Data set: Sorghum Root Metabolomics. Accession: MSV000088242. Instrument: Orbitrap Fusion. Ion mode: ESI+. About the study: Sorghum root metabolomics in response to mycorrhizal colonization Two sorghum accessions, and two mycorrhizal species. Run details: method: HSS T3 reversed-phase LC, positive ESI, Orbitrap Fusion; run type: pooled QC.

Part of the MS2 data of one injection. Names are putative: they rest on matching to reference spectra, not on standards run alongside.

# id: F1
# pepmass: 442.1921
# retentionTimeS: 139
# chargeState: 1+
131.0697: 100 "C6H11O3+"
113.0591: 17 "C6H9O2+"
145.0490: 13 "C6H9O4+"
85.0279: 13 "C4H5O2+"
127.0382: 5 "C6H7O3+"
97.0282: 5 "C5H5O2+"
ID: Likely formula C17H28O12 ([M+NH4]+, ion C17H32NO12+).

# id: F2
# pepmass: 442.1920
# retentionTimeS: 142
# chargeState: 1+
131.0699: 100 "C6H11O3+"
127.0384: 13 "C6H7O3+"
113.0593: 13 "C6H9O2+"
85.0281: 12 "C4H5O2+"
145.0488: 10 "C6H9O4+"
109.0284: 6 "C6H5O2+"
396.0750: 5
247.9899: 5
84.0400: 4
ID: Likely formula C17H28O12 ([M+NH4]+, ion C17H32NO12+).

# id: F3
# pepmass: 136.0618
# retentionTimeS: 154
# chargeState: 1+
136.0614: 100 "C5H6N5+ precursor"
119.0348: 41 "C5H3N4+ loss of NH3"
94.0395: 8 "C4H4N3+ loss of CH2N2"
92.0240: 3 "C4H2N3+ loss of CH4N2"
109.0504: 3 "C4H5N4+ loss of HCN"
112.0502: 1
ID: The ion is C5H6N5+.

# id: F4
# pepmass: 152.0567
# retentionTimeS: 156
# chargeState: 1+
152.0566: 100 "C5H6N5O+ precursor"
110.0346: 77 "C4H4N3O+ loss of CH2N2"
135.0300: 56 "C5H3N4O+ loss of NH3"
128.0453: 52
134.0460: 12 "C5H4N5+ loss of H2O"
109.0505: 10 "C4H5N4+ loss of HNCO"
107.0349: 5
136.0138: 5
82.0398: 3
ID: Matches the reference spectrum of guanine. Formula C5H5N5O, ion [M+H]+, structure N=c1nc(O)c2nc[nH]c2[nH]1.

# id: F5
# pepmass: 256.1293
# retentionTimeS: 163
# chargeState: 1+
153.0654: 100 "C7H9N2O2+ loss of C4H9NO2"
109.0756: 65 "C6H9N2+ loss of C5H9NO4"
212.1393: 14 "C10H18N3O2+ loss of CO2"
82.0647: 11 "C5H8N+ loss of C6H10N2O4"
169.0605: 9 "C7H9N2O3+ loss of C4H9NO"
195.8324: 6
80.0491: 6 "C5H6N+ loss of C6H12N2O4"
111.0331: 4
ID: The ion is C11H18N3O4+.

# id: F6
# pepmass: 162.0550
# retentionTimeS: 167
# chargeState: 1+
144.0441: 100 "C9H6NO+ loss of H2O"
162.0548: 53 "C9H8NO2+ precursor"
134.0597: 38 "C8H8NO+ loss of CO"
116.0491: 28 "C8H6N+ loss of CH2O2"
107.0488: 16 "C7H7O+ loss of C2HNO"
106.0647: 16 "C7H8N+ loss of C2O2"
89.0382: 9 "C7H5+ loss of C2H3NO2"
133.0522: 5
115.9696: 3
117.0568: 3
ID: The ion is C9H8NO2+.

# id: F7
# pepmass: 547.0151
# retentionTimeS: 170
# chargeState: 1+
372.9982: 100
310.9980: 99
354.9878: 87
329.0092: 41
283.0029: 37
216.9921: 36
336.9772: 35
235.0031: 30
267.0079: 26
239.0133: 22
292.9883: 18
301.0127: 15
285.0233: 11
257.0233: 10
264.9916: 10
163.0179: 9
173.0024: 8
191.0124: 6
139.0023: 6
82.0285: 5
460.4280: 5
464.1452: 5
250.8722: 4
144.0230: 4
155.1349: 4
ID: No confident match or formula.

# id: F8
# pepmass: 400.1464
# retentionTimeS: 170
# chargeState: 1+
136.0612: 100 "C5H6N5+"
268.1040: 84 "C10H14N5O4+ loss of C5H8O4"
250.0934: 12 "C10H12N5O3+ loss of C5H10O5"
232.0825: 11 "C10H10N5O2+ loss of C5H12O6"
178.0719: 7 "C7H8N5O+"
208.0826: 5 "C8H10N5O2+ loss of C7H12O6"
ID: Likely formula C15H21N5O8 ([M+H]+, ion C15H22N5O8+).
Ranked candidates for C15H21N5O8 [M+H]+: OCC1OC(Nc2ncnc3c2ncn3C2OC(CO)C(O)C2O)C(O)C1O: 0.15; Nc1ncnc2c1ncn2C1OC(COC2OC(CO)C(O)C2O)C(O)C1O: 0.04; something else: 0.81
